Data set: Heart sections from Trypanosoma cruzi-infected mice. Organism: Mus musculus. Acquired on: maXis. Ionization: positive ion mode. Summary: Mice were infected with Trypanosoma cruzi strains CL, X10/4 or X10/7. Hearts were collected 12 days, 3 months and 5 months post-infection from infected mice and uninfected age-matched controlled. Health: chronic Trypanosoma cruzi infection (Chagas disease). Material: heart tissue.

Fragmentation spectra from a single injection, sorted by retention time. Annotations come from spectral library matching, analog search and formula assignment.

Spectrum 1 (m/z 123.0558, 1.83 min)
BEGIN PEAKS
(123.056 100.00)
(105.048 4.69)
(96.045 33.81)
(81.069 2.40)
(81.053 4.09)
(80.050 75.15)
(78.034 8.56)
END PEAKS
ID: [M+H]+ of C6H6N2O: Nicotinamide, NC(=O)c1cccnc1.
Possible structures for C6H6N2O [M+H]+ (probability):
0.90 Nicotinamide, NC(=O)c1cccnc1
0.10 something else
Peak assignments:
123.056 C6H7N2O+ (precursor)
96.045 C5H6NO+ (loss of HCN)
80.050 C5H6N+ (loss of HNCO)
78.034 C5H4N+ (loss of CH3NO)

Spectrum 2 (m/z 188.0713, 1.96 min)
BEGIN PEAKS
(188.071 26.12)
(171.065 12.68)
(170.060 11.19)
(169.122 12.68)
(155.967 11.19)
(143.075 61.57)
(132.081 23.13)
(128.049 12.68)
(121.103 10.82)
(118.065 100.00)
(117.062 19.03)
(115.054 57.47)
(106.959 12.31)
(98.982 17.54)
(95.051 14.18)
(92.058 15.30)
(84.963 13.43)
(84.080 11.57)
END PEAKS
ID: Ion formula C11H10NO2+; adduct and structure open.
Peak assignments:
188.071 C11H10NO2+ (precursor)
170.060 C11H8NO+ (loss of H2O)
132.081 C9H10N+ (loss of C2O2)
128.049 C9H6N+ (loss of C2H4O2)
118.065 C8H8N+ (loss of C3H2O2)
115.054 C9H7+ (loss of C2H3NO2)
95.051 C6H7O+ (loss of C5H3NO)

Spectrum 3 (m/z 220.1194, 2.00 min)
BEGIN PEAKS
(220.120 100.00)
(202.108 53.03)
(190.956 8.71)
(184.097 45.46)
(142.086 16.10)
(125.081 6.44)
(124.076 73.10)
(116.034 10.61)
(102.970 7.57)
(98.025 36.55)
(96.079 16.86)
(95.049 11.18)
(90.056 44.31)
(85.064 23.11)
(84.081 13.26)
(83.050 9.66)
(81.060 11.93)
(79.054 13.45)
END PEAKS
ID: Level 3: C9H17NO5 | [M+H]+ | pantothenic acid or isomer | CC(C)(CO)C(O)C(=O)NCCC(=O)O. (Organic oxygen compounds > Organooxygen compounds).
Peak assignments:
220.120 C9H18NO5+ (precursor)
202.108 C9H16NO4+ (loss of H2O)
184.097 C9H14NO3+ (loss of 2 H2O)
142.086 C7H12NO2+ (loss of C2H6O3)
124.076 C7H10NO+ (loss of C2H8O4)
116.034 C4H6NO3+
98.025 C4H4NO2+
95.049 C6H7O+
90.056 C3H8NO2+
85.064 C5H9O+

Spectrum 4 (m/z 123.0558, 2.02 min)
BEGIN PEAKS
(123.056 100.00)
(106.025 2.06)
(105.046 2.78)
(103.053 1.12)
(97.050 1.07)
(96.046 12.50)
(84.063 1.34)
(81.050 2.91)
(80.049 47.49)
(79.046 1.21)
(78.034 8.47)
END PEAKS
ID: [M+H]+ of C6H6N2O: Nicotinamide, NC(=O)c1cccnc1. Likely class: Pyridines and derivatives.
Possible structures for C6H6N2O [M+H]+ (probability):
0.91 Nicotinamide, NC(=O)c1cccnc1
0.09 something else
Peak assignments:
123.056 C6H7N2O+ (precursor)
105.046 C6H5N2+ (loss of H2O)
96.046 C5H6NO+ (loss of HCN)
80.049 C5H6N+ (loss of HNCO)
78.034 C5H4N+ (loss of CH3NO)

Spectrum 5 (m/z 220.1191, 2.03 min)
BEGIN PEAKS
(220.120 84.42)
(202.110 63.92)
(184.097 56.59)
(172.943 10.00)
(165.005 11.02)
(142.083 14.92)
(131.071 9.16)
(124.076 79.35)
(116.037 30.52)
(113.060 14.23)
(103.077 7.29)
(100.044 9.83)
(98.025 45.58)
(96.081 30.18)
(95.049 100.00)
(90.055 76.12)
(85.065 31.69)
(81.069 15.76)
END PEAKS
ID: [M+H]+ of C9H17NO5. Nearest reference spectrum pantothenic acid, CC(C)(CO)C(O)C(=O)NCCC(=O)O; the fit is partial, so an isomer is as likely. Belongs to Organooxygen compounds.
Peak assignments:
220.120 C9H18NO5+ (precursor)
184.097 C9H14NO3+ (loss of 2 H2O)
124.076 C7H10NO+ (loss of C2H8O4)
98.025 C4H4NO2+
95.049 C6H7O+
90.055 C3H8NO2+
85.065 C5H9O+

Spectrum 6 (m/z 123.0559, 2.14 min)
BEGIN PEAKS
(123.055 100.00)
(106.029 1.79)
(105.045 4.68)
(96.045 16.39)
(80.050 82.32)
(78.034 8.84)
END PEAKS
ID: [M+H]+ of C6H6N2O: Nicotinamide, NC(=O)c1cccnc1. Likely class: Pyridines and derivatives.
Possible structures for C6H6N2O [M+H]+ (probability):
0.90 Nicotinamide, NC(=O)c1cccnc1
0.10 something else
Peak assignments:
123.055 C6H7N2O+ (precursor)
105.045 C6H5N2+ (loss of H2O)
96.045 C5H6NO+ (loss of HCN)
80.050 C5H6N+ (loss of HNCO)
78.034 C5H4N+ (loss of CH3NO)

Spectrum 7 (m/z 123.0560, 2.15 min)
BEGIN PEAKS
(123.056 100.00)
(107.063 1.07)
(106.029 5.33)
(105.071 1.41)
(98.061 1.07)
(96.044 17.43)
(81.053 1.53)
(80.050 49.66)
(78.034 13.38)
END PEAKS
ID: [M+H]+ of C6H6N2O: Nicotinamide, NC(=O)c1cccnc1. Likely class: Pyridines and derivatives.
Possible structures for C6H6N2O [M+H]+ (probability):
0.90 Nicotinamide, NC(=O)c1cccnc1
0.10 something else
Peak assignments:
123.056 C6H7N2O+ (precursor)
106.029 C6H4NO+ (loss of NH3)
96.044 C5H6NO+ (loss of HCN)
80.050 C5H6N+ (loss of HNCO)
78.034 C5H4N+ (loss of CH3NO)

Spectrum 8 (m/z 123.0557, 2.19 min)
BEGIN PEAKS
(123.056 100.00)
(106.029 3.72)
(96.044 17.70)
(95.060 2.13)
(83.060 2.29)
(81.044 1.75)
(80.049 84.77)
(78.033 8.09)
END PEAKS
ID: [M+H]+ of C6H6N2O: Nicotinamide, NC(=O)c1cccnc1. Likely class: Pyridines and derivatives.
Possible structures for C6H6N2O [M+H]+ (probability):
0.90 Nicotinamide, NC(=O)c1cccnc1
0.10 something else
Peak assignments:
123.056 C6H7N2O+ (precursor)
106.029 C6H4NO+ (loss of NH3)
96.044 C5H6NO+ (loss of HCN)
80.049 C5H6N+ (loss of HNCO)
78.033 C5H4N+ (loss of CH3NO)

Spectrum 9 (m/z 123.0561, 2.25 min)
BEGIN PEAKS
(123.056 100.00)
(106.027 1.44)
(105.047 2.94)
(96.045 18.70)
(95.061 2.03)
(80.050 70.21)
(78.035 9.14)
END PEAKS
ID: [M+H]+ of C6H6N2O: Nicotinamide, NC(=O)c1cccnc1. Likely class: Pyridines and derivatives.
Possible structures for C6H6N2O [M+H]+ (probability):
0.90 Nicotinamide, NC(=O)c1cccnc1
0.10 something else
Peak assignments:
123.056 C6H7N2O+ (precursor)
96.045 C5H6NO+ (loss of HCN)
80.050 C5H6N+ (loss of HNCO)
78.035 C5H4N+ (loss of CH3NO)

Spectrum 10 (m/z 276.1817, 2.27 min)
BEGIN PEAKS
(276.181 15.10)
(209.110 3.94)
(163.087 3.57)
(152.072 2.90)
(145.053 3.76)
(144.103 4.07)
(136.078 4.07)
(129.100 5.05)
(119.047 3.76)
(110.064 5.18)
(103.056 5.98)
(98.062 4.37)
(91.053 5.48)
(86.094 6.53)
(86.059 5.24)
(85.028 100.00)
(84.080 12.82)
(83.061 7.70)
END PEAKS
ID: CAR 6:0;O, C13H25NO5, [M+H]+; acylcarnitine by its class-specific fragments.
Peak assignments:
276.181 C13H26NO5+ (precursor)
144.103 C7H14NO2+
91.053 C7H7+
86.059 C4H8NO+
85.028 C4H5O2+
84.080 C5H10N+

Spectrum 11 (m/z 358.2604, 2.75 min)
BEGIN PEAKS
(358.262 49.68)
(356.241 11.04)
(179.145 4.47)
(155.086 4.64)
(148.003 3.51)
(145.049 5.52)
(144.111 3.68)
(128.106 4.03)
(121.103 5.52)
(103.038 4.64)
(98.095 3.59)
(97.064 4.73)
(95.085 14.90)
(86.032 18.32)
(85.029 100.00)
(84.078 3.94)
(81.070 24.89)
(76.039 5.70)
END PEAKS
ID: acylcarnitine; CAR 12:1;O; C19H35NO5; [M+H]+. The places of the oxygens and of any double bond are not determined.
Peak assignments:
358.262 C19H36NO5+ (precursor)
179.145 C12H19O+
155.086 C12H11+
145.049 C6H9O4+
128.106 C7H14NO+
121.103 C9H13+
103.038 C4H7O3+
97.064 C6H9O+
95.085 C7H11+
85.029 C4H5O2+
81.070 C6H9+
76.039 C2H6NO2+

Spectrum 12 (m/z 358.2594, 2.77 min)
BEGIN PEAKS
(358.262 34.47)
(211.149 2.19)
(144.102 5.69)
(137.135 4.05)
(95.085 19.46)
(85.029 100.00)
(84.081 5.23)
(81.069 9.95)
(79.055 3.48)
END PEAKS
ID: [M+H]+ of CAR 12:1;O, C19H35NO5 (rule-based lipid annotation). Only the carbons, unsaturation and extra oxygens of the chain are known.
Peak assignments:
358.262 C19H36NO5+ (precursor)
144.102 C7H14NO2+
95.085 C7H11+
85.029 C4H5O2+
84.081 C5H10N+
81.069 C6H9+

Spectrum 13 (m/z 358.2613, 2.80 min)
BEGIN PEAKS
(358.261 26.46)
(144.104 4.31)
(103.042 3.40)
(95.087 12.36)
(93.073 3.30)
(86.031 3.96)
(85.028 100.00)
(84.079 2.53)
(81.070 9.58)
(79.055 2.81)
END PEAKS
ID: Ion formula C19H36NO5+; adduct and structure open. Likely class: Fatty Acyls.
Peak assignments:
358.261 C19H36NO5+ (precursor)
95.087 C7H11+
85.028 C4H5O2+
81.070 C6H9+

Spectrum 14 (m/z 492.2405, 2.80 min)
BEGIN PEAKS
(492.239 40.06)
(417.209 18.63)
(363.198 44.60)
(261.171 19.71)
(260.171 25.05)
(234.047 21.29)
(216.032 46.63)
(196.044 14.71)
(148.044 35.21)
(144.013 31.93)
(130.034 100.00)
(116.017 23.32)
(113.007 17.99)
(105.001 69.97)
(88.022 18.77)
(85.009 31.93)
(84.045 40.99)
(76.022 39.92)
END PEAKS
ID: Likely formula C21H37N3O8S ([M+H]+, ion C21H38N3O8S+). Likely class: Carboxylic acids and derivatives.
Possible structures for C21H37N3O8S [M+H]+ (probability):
0.14 CCCCCCCCOC(=O)CCSCC(NC(=O)CCC(N)C(=O)O)C(=O)NCC(=O)O (in silico)
0.03 CCCCC(CC)COC(=O)CCSCC(NC(=O)CCC(N)C(=O)O)C(=O)NCC(=O)O (in silico)
0.83 something else
Peak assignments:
492.239 C21H38N3O8S+ (precursor)
417.209 C19H33N2O6S+ (loss of C2H5NO2)
261.171 C13H25O5+
260.171 C13H26NO2S+
216.032 C8H10NO4S+
148.044 C5H10NO2S+
130.034 C5H8NOS+
116.017 C4H6NOS+
105.001 C3H5O2S+
88.022 C3H6NS+
85.009 C4H5S+
84.045 C4H6NO+
76.022 C2H6NS+

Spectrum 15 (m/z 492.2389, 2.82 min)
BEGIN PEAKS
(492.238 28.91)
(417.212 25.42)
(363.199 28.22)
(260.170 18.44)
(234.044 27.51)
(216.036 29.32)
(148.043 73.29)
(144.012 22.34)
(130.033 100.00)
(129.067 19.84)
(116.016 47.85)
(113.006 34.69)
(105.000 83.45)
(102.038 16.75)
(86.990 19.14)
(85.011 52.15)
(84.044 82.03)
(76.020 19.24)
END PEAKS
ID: Likely formula C21H37N3O8S ([M+H]+, ion C21H38N3O8S+).
Possible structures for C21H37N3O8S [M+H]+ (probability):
0.14 CCCCCCCCOC(=O)CCSCC(NC(=O)CCC(N)C(=O)O)C(=O)NCC(=O)O (in silico)
0.03 CCCCC(CC)COC(=O)CCSCC(NC(=O)CCC(N)C(=O)O)C(=O)NCC(=O)O (in silico)
0.83 something else
Peak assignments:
492.238 C21H38N3O8S+ (precursor)
363.199 C17H31O8+
260.170 C13H26NO2S+
234.044 C8H12NO5S+
148.043 C5H10NO2S+
144.012 C5H6NO2S+
130.033 C5H8NOS+
129.067 C5H9N2O2+
116.016 C4H6NOS+
113.006 C5H5OS+
105.000 C3H5O2S+
102.038 C4H8NS+
86.990 C3H3OS+
85.011 C4H5S+
84.044 C4H6NO+
76.020 C2H6NS+

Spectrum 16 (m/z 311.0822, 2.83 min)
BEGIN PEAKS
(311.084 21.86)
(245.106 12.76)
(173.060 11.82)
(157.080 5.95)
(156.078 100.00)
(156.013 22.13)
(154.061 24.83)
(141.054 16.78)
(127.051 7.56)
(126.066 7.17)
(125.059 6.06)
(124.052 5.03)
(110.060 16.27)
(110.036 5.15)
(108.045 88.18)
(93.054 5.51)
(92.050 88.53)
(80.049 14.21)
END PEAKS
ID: Neutral formula C12H14N4O4S ([M+H]+); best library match Sulfadimethoxine, SMILES n1c(NS(=O)(=O)c2ccc(N)cc2)cc(OC)nc1OC. Class: Benzenoids > Benzene and substituted derivatives.
Peak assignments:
311.084 C12H15N4O4S+ (precursor)
156.078 C6H10N3O2+ from *Nc1cc(OC)nc(OC)n1
156.013 C6H6NO2S+ from *S(=O)(=O)c1ccc(N)cc1
154.061 C6H8N3O2+ from *Nc1cc(OC)nc(OC)n1
141.054 C7H9O3+
127.051 C5H7N2O2+
126.066 C5H8N3O+
108.045 C6H6NO+
92.050 C6H6N+ from *c1ccc(N)cc1
80.049 C5H6N+

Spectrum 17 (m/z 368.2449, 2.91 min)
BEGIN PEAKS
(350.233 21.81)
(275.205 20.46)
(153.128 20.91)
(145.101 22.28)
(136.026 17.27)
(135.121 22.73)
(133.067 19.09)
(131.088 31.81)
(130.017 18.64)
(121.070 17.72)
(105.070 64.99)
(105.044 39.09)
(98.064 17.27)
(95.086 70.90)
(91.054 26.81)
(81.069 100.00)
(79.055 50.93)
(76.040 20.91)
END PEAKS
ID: Ion formula C20H34NO5+; adduct and structure open.
Peak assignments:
350.233 C20H32NO4+ (loss of H2O)
153.128 C10H17O+
145.101 C11H13+
133.067 C9H9O+
105.070 C8H9+
95.086 C7H11+
91.054 C7H7+
81.069 C6H9+
79.055 C6H7+

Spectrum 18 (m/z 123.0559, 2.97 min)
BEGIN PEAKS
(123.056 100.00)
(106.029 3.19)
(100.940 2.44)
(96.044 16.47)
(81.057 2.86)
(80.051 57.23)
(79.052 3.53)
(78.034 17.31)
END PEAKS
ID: [M+H]+ of C6H6N2O: Nicotinamide, NC(=O)c1cccnc1. Likely class: Pyridines and derivatives.
Possible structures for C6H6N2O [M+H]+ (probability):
0.90 Nicotinamide, NC(=O)c1cccnc1
0.10 something else
Peak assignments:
123.056 C6H7N2O+ (precursor)
106.029 C6H4NO+ (loss of NH3)
96.044 C5H6NO+ (loss of HCN)
80.051 C5H6N+ (loss of HNCO)
78.034 C5H4N+ (loss of CH3NO)

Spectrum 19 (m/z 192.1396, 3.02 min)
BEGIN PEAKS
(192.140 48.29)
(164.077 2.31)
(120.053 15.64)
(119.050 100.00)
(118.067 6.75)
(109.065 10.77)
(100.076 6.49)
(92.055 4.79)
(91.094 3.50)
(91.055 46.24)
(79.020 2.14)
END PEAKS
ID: Ion formula C12H18NO+; adduct and structure open. Likely class: Benzene and substituted derivatives.
Peak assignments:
192.140 C12H18NO+ (precursor)
119.050 C8H7O+ (loss of C4H11N)
118.067 C8H8N+ (loss of C4H10O)
109.065 C7H9O+ (loss of C5H9N)
100.076 C5H10NO+ (loss of C7H8)
91.055 C7H7+

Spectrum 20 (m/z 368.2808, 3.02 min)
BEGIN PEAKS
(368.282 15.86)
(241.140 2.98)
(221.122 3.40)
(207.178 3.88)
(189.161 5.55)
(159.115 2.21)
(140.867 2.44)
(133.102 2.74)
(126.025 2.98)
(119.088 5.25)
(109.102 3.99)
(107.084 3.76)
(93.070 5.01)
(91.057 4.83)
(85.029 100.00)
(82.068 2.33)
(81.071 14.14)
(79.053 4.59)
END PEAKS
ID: Ion formula C21H38NO4+; adduct and structure open. Likely class: Fatty Acyls.
Peak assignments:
368.282 C21H38NO4+ (precursor)
93.070 C7H9+
85.029 C4H5O2+
81.071 C6H9+
79.053 C6H7+

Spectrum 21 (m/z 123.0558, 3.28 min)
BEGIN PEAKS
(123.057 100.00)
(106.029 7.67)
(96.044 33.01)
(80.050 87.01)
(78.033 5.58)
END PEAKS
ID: Ion formula C6H7N2O+; adduct and structure open.
Peak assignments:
123.057 C6H7N2O+ (precursor)
106.029 C6H4NO+ (loss of NH3)
96.044 C5H6NO+ (loss of HCN)
80.050 C5H6N+ (loss of HNCO)
78.033 C5H4N+ (loss of CH3NO)

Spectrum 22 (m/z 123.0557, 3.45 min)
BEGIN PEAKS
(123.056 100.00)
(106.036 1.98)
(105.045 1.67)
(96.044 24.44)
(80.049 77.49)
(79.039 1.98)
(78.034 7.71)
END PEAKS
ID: Ion formula C6H7N2O+; adduct and structure open. Likely class: Pyridines and derivatives.
Peak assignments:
123.056 C6H7N2O+ (precursor)
96.044 C5H6NO+ (loss of HCN)
80.049 C5H6N+ (loss of HNCO)
78.034 C5H4N+ (loss of CH3NO)

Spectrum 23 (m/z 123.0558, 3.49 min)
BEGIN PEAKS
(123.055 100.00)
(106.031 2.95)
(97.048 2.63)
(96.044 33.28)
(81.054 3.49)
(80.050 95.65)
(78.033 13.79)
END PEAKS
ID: Ion formula C6H7N2O+; adduct and structure open. Likely class: Pyridines and derivatives.
Peak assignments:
123.055 C6H7N2O+ (precursor)
96.044 C5H6NO+ (loss of HCN)
80.050 C5H6N+ (loss of HNCO)
78.033 C5H4N+ (loss of CH3NO)

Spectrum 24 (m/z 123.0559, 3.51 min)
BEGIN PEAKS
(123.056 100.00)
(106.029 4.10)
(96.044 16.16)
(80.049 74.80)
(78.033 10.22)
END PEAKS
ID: [M+H]+ of C6H6N2O: Nicotinamide, NC(=O)c1cccnc1. Likely class: Pyridines and derivatives.
Possible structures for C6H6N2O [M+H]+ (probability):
0.90 Nicotinamide, NC(=O)c1cccnc1
0.10 something else
Peak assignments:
123.056 C6H7N2O+ (precursor)
106.029 C6H4NO+ (loss of NH3)
96.044 C5H6NO+ (loss of HCN)
80.049 C5H6N+ (loss of HNCO)
78.033 C5H4N+ (loss of CH3NO)

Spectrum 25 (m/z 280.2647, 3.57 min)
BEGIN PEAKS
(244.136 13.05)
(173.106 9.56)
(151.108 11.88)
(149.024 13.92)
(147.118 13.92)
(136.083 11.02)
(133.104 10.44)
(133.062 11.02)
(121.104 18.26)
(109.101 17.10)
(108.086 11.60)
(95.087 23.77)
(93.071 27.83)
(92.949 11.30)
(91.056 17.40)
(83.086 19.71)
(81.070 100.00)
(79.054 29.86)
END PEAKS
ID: Ion formula C18H34NO+; adduct and structure open.
Peak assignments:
147.118 C11H15+
109.101 C8H13+
95.087 C7H11+
93.071 C7H9+
91.056 C7H7+
83.086 C6H11+
81.070 C6H9+
79.054 C6H7+

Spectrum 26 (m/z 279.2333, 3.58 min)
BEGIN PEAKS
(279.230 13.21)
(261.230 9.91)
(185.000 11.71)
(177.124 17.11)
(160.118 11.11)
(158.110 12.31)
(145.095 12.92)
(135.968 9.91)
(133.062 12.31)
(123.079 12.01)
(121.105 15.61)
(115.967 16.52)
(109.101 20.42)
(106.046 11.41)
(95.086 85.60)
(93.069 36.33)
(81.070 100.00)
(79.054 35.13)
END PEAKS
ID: Ion formula C18H31O2+; adduct and structure open.
Peak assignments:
279.230 C18H31O2+ (precursor)
123.079 C8H11O+
109.101 C8H13+
95.086 C7H11+
93.069 C7H9+
81.070 C6H9+
79.054 C6H7+

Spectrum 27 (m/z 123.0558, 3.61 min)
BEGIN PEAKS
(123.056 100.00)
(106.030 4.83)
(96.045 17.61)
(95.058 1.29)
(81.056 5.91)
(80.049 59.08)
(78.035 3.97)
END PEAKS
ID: Ion formula C6H7N2O+; adduct and structure open. Likely class: Pyridines and derivatives.
Peak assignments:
123.056 C6H7N2O+ (precursor)
106.030 C6H4NO+ (loss of NH3)
96.045 C5H6NO+ (loss of HCN)
80.049 C5H6N+ (loss of HNCO)
78.035 C5H4N+ (loss of CH3NO)

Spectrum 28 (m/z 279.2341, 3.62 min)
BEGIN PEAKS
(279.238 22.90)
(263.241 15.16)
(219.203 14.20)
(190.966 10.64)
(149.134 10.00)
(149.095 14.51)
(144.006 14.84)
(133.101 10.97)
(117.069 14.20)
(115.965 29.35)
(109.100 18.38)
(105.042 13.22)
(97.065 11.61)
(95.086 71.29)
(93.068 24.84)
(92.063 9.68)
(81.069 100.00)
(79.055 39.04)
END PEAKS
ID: Ion formula C18H31O2+; adduct and structure open.
Peak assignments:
149.134 C11H17+
149.095 C10H13O+
133.101 C10H13+
117.069 C9H9+
109.100 C8H13+
97.065 C6H9O+
95.086 C7H11+
81.069 C6H9+
79.055 C6H7+

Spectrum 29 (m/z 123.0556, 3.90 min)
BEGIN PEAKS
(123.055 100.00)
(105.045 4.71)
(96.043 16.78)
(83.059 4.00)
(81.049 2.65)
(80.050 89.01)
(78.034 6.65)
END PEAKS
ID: Ion formula C6H7N2O+; adduct and structure open. Likely class: Pyridines and derivatives.
Peak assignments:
123.055 C6H7N2O+ (precursor)
105.045 C6H5N2+ (loss of H2O)
96.043 C5H6NO+ (loss of HCN)
80.050 C5H6N+ (loss of HNCO)
78.034 C5H4N+ (loss of CH3NO)
